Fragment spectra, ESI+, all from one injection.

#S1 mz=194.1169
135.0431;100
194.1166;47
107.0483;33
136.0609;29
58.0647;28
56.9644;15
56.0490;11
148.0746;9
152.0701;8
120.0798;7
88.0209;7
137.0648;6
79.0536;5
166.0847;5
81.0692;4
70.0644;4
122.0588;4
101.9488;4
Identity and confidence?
The ion is C11H16NO2+. Confidence 1.00. tR 214 s.
Fragment ions: 56.0490 C3H6N+; 58.0647 C3H8N+; 70.0644 C4H8N+; 79.0536 C6H7+; 81.0692 C6H9+; 107.0483 C7H7O+; 120.0798 C8H10N+; 122.0588 C7H8NO+; 135.0431 C8H7O2+; 148.0746 C9H10NO+; 152.0701 C8H10NO2+; 166.0847 C9H12NO2+; 194.1166 precursor
Ranked candidates for C11H17NO3 [M+H-H2O]+: isoproterenol, CC(C)NCC(O)c1ccc(O)c(O)c1: 0.28; other: 0.72

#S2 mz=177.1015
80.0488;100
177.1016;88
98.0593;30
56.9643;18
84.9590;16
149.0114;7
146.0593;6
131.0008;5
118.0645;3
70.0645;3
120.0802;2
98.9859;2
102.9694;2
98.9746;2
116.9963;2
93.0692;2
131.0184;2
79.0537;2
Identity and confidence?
Formula C10H12N2O, ion [M+H]+. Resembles cotinine (CN1C(=O)CCC1c1cccnc1) but not peak for peak; possibly an isomer. tR 215 s.
Fragment ions: 70.0645 C4H8N+; 80.0488 C5H6N+; 98.0593 C5H8NO+; 118.0645 C8H8N+; 120.0802 C8H10N+; 146.0593 C9H8NO+; 177.1016 precursor

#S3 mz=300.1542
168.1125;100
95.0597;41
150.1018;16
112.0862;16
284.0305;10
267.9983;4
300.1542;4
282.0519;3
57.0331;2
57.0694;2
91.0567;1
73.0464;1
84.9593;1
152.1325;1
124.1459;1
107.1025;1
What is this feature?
Ion C13H22N3O5+, likely [M+H]+ of C13H21N3O5; structure open. Confidence 0.92. tR 216 s.
Fragment ions: 95.0597 C5H7N2+; 112.0862 C5H10N3+; 150.1018 C8H12N3+; 168.1125 C8H14N3O+; 300.1542 precursor
Ranked candidates for C13H21N3O5 [M+H]+: CCC(=O)NCCc1cn(C2OC(CO)C(O)C2O)cn1: 0.35; other: 0.65

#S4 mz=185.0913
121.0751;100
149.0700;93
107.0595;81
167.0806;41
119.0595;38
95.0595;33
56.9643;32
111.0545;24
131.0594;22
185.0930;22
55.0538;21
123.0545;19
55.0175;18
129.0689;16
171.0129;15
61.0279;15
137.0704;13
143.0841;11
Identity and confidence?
Ion C8H13N2O3+, likely [M+H]+ of C8H12N2O3; structure open. Confidence 0.97. tR 218 s.
Fragment ions: 55.0175 C3H3O+; 55.0538 C4H7+; 61.0279 C2H5O2+; 95.0595 C5H7N2+; 107.0595 C6H7N2+; 111.0545 C5H7N2O+; 119.0595 C7H7N2+; 121.0751 C7H9N2+; 123.0545 C6H7N2O+; 131.0594 C8H7N2+; 137.0704 C7H9N2O+; 149.0700 C8H9N2O+; 167.0806 C8H11N2O2+
Ranked candidates for C8H12N2O3 [M+H]+: 4-pyrazin-2-ylbutane-1,2,3-triol, OCC(O)C(O)Cc1cnccn1: 0.40; 3-[3-(hydroxymethyl)pyrazin-2-yl]propane-1,2-diol, OCc1nccnc1CC(O)CO: 0.14; other: 0.46

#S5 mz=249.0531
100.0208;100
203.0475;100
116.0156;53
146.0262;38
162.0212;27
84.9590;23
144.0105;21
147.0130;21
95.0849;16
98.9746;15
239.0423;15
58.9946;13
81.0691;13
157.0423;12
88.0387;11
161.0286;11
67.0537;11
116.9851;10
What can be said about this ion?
Ion C8H13N2O5S+, likely [M+H]+ of C8H12N2O5S; structure open. Class: Carboxylic acids and derivatives. Confidence 0.95. tR 227 s.
Fragment ions: 58.9946 C2H3S+; 67.0537 C5H7+; 81.0691 C6H9+; 88.0387 C3H6NO2+; 95.0849 C7H11+; 98.9746 H3O4S+; 100.0208 C4H6NS+; 116.0156 C4H6NOS+; 144.0105 C5H6NO2S+; 146.0262 C5H8NO2S+; 157.0423 C6H9N2OS+; 162.0212 C5H8NO3S+; 203.0475 C7H11N2O3S+
Ranked candidates for C8H12N2O5S [M+H]+: CC1(C(=O)O)NC(C(=O)NCC(=O)O)CS1 (in silico): 0.17; O=C(O)CNC(=O)C1CSCC(C(=O)O)N1 (in silico): 0.03; other: 0.80

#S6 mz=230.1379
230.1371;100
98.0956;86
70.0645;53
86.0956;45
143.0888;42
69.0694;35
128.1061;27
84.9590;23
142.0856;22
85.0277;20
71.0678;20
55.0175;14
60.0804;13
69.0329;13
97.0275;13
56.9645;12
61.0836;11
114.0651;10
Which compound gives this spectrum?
The ion is C11H20NO4+. Confidence 0.99. tR 228 s.
Fragment ions: 55.0175 C3H3O+; 60.0804 C3H10N+; 69.0329 C4H5O+; 69.0694 C5H9+; 70.0645 C4H8N+; 85.0277 C4H5O2+; 86.0956 C5H12N+; 97.0275 C5H5O2+; 98.0956 C6H12N+; 128.1061 C7H14NO+; 142.0856 C7H12NO2+; 230.1371 precursor

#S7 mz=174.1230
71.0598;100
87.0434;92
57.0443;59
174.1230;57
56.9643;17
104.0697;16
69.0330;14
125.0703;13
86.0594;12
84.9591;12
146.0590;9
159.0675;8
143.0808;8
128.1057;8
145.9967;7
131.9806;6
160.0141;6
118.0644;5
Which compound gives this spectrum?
Ion C7H16N3O2+, likely [M+H]+ of C7H15N3O2; structure open. Confidence 0.98. tR 229 s.
Fragment ions: 57.0443 C2H5N2+; 69.0330 C4H5O+; 71.0598 C3H7N2+; 86.0594 C4H8NO+; 87.0434 C4H7O2+; 104.0697 C4H10NO2+; 125.0703 C6H9N2O+; 143.0808 C6H11N2O2+; 174.1230 precursor
Ranked candidates for C7H15N3O2 [M+H]+: CN=C(NC)NCCCC(=O)O (in silico): 0.21; other: 0.79

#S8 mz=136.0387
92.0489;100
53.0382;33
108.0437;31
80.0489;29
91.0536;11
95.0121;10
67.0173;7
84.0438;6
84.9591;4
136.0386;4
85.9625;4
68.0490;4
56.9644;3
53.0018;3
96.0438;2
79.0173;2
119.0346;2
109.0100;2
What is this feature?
The ion is C7H6NO2+. Confidence 1.00. tR 237 s.
Fragment ions: 53.0382 C4H5+; 67.0173 C4H3O+; 80.0489 C5H6N+; 92.0489 C6H6N+; 95.0121 C5H3O2+; 108.0437 C6H6NO+; 136.0386 precursor
Ranked candidates for C7H7NO3 [M+H-H2O]+: 1-methyl-4-oxopyridine-3-carboxylic acid, Cn1ccc(=O)c(C(=O)O)c1: 0.10; other: 0.90

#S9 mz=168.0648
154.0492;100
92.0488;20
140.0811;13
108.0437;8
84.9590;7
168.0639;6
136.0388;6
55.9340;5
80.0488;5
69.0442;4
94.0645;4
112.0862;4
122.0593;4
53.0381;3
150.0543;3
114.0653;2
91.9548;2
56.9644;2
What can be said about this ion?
Ion C8H10NO3+, likely [M+H]+ of C8H9NO3; structure open. Class: Pyridines and derivatives. Confidence 0.98. tR 238 s.
Fragment ions: 80.0488 C5H6N+; 92.0488 C6H6N+; 108.0437 C6H6NO+; 136.0388 C7H6NO2+; 154.0492 C7H8NO3+; 168.0639 precursor

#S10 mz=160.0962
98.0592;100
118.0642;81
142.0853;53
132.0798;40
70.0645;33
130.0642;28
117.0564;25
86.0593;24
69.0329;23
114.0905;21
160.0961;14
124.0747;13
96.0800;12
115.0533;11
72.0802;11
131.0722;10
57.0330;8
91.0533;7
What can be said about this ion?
Ion C7H14NO3+, likely [M+H]+ of C7H13NO3; structure open. Confidence 0.99. tR 239 s.
Fragment ions: 57.0330 C3H5O+; 69.0329 C4H5O+; 70.0645 C4H8N+; 72.0802 C4H10N+; 86.0593 C4H8NO+; 96.0800 C6H10N+; 98.0592 C5H8NO+; 114.0905 C6H12NO+; 124.0747 C7H10NO+; 142.0853 C7H12NO2+; 160.0961 precursor
Ranked candidates for C7H13NO3 [M+H]+: 1-(2,3-dihydroxypropyl)pyrrolidin-2-one, O=C1CCCN1CC(O)CO (in silico): 0.15; 2-(2-hydroxypropyl)oxazinan-6-one, CC(O)CN1CCCC(=O)O1: 0.07; other: 0.78

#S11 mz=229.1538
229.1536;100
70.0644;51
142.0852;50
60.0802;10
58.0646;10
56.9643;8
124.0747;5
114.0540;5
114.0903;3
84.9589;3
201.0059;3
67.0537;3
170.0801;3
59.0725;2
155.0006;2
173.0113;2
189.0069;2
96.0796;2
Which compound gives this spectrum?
The ion is C11H21N2O3+. Confidence 0.99. tR 240 s.
Fragment ions: 58.0646 C3H8N+; 60.0802 C3H10N+; 67.0537 C5H7+; 70.0644 C4H8N+; 114.0540 C5H8NO2+; 114.0903 C6H12NO+; 124.0747 C7H10NO+; 142.0852 C7H12NO2+; 170.0801 C8H12NO3+; 229.1536 precursor
Ranked candidates for C11H20N2O3 [M]+: Tmap, CC(C(=O)N1CCCC1C(=O)[O-])[N+](C)(C)C: 0.30; other: 0.70

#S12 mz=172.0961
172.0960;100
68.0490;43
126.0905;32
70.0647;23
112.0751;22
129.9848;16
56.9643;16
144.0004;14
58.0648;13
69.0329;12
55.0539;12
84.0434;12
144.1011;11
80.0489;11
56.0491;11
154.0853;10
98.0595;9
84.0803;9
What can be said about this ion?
Ion C8H14NO3+, likely [M+H]+ of C8H13NO3; structure open. Confidence 0.82. tR 241 s.
Fragment ions: 55.0539 C4H7+; 56.0491 C3H6N+; 58.0648 C3H8N+; 68.0490 C4H6N+; 69.0329 C4H5O+; 70.0647 C4H8N+; 80.0489 C5H6N+; 84.0434 C4H6NO+; 84.0803 C5H10N+; 98.0595 C5H8NO+; 112.0751 C6H10NO+; 126.0905 C7H12NO+; 144.1011 C7H14NO2+; 154.0853 C8H12NO2+; 172.0960 precursor

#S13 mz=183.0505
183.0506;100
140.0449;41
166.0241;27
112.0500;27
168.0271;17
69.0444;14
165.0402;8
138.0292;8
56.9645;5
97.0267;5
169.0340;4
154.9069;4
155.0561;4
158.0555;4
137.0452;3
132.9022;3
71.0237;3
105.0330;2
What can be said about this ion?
Ion C6H7N4O3+, likely [M+H]+ of C6H6N4O3; structure open. Confidence 0.99. tR 257 s.
Fragment ions: 69.0444 C3H5N2+; 71.0237 C2H3N2O+; 97.0267 C3H3N3O+•; 112.0500 C4H6N3O+; 137.0452 C5H5N4O+; 138.0292 C5H4N3O2+; 140.0449 C5H6N3O2+; 155.0561 C5H7N4O2+; 165.0402 C6H5N4O2+; 166.0241 C6H4N3O3+; 168.0271 C5H4N4O3+•; 169.0340 C5H5N4O3+; 183.0506 precursor
Ranked candidates for C6H6N4O3 [M+H]+: 7-Methyluric acid, Cn1c(=O)[nH]c2[nH]c(=O)[nH]c(=O)c21: 0.45; 8-methoxy-3,7-dihydropurine-2,6-dione, COc1nc2[nH]c(=O)[nH]c(=O)c2[nH]1: 0.11; 7-methoxy-3H-purine-2,6-dione, COn1cnc2[nH]c(=O)[nH]c(=O)c21: 0.04; 2-methoxy-7,9-dihydro-1H-purine-6,8-dione, COc1nc2[nH]c(=O)[nH]c2c(=O)[nH]1: 0.04; COc1[nH]c(=O)nc2[nH]c(=O)[nH]c12 (in silico): 0.03; other: 0.33

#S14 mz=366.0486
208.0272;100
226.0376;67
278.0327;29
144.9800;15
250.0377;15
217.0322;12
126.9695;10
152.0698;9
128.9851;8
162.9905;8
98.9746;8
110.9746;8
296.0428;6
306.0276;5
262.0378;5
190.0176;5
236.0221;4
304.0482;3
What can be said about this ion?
Unassigned. tR 266 s.

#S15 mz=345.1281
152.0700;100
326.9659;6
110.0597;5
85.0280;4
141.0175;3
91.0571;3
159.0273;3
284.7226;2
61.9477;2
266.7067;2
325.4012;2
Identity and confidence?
Acetaminophen glucuronide, CC(=O)Nc1ccc(OC2OC(C(=O)O)C(O)C(O)C2O)cc1 or a close isomer (C14H17NO8, [M+NH4]+). Class: Organooxygen compounds. Confidence 0.94. tR 267 s.
Fragment ions: 110.0597 C6H8NO+; 152.0700 C8H10NO2+
Ranked candidates for C14H17NO8 [M+NH4]+: Acetaminophen glucuronide, CC(=O)Nc1ccc(OC2OC(C(=O)O)C(O)C(O)C2O)cc1: 0.94; other: 0.06

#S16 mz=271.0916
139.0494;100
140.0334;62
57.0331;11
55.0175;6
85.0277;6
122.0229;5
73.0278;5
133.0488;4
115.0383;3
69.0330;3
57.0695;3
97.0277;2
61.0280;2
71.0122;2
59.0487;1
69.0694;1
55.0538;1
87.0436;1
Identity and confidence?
Ion C11H15N2O6+, likely [M+H]+ of C11H14N2O6; structure open. Confidence 0.86. tR 272 s.
Fragment ions: 55.0175 C3H3O+; 57.0331 C3H5O+; 73.0278 C3H5O2+; 85.0277 C4H5O2+; 122.0229 C6H4NO2+; 139.0494 C6H7N2O2+; 140.0334 C6H6NO3+
Ranked candidates for C11H14N2O6 [M+H]+: 1 Beta-ribofuranosylpyridin-4-one 3-carboxamide, NC(=O)c1cn(C2OC(CO)C(O)C2O)ccc1=O: 0.09; NC(=O)c1cccn(C2OC(CO)C(O)C2O)c1=O: 0.06; other: 0.85

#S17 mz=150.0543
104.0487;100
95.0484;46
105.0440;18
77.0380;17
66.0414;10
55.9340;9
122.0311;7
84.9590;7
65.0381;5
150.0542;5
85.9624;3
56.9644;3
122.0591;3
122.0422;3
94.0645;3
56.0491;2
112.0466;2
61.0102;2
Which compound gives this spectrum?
The ion is C8H8NO2+. Confidence 0.94. tR 274 s.
Fragment ions: 65.0381 C5H5+; 77.0380 C6H5+; 95.0484 C6H7O+; 104.0487 C7H6N+; 150.0542 precursor

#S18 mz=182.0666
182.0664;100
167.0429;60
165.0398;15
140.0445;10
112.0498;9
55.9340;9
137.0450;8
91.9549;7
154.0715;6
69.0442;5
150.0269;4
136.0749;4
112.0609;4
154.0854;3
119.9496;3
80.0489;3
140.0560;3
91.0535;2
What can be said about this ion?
Ion C6H8N5O2+, likely [M+H]+ of C6H7N5O2; structure open. Confidence 0.99. tR 275 s.
Fragment ions: 69.0442 C3H5N2+; 112.0498 C4H6N3O+; 137.0450 C5H5N4O+; 140.0445 C5H6N3O2+; 154.0715 C5H8N5O+; 165.0398 C6H5N4O2+; 167.0429 C5H5N5O2+•; 182.0664 precursor
Ranked candidates for C6H7N5O2 [M+H]+: 2-imino-7-methyl-3H-purine-6,8-diol, Cn1c(=O)[nH]c2[nH]c(N)nc(=O)c21: 0.10; other: 0.90

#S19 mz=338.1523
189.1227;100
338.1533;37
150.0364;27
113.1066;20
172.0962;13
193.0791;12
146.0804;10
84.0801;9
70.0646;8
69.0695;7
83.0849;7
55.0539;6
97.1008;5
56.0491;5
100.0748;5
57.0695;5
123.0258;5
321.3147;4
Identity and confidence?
Ion C16H24N3O3S+, likely [M+H]+ of C16H23N3O3S; structure open. Confidence 0.93. tR 280 s.
Fragment ions: 55.0539 C4H7+; 56.0491 C3H6N+; 57.0695 C4H9+; 69.0695 C5H9+; 70.0646 C4H8N+; 83.0849 C6H11+; 84.0801 C5H10N+; 97.1008 C7H13+; 100.0748 C5H10NO+; 113.1066 C6H13N2+; 123.0258 C7H7S+; 146.0804 C6H12NO3+; 150.0364 C8H8NS+; 172.0962 C8H14NO3+; 189.1227 C8H17N2O3+; 338.1533 precursor

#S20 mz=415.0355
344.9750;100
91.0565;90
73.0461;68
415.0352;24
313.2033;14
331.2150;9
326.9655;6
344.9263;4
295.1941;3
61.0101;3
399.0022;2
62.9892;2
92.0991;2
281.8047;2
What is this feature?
Unknown. tR 291 s.

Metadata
Organism: Homo sapiens
Mass spectrometer: Orbitrap Fusion Lumos
Preparation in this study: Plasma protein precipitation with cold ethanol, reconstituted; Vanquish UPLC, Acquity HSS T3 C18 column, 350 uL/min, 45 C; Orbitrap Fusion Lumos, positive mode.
Method: C18 HSS T3, positive mode
Material: plasma (NIST RM 8231 suite)
Group: suite 2 material C
Extract: cold ethanol protein precipitation
Title: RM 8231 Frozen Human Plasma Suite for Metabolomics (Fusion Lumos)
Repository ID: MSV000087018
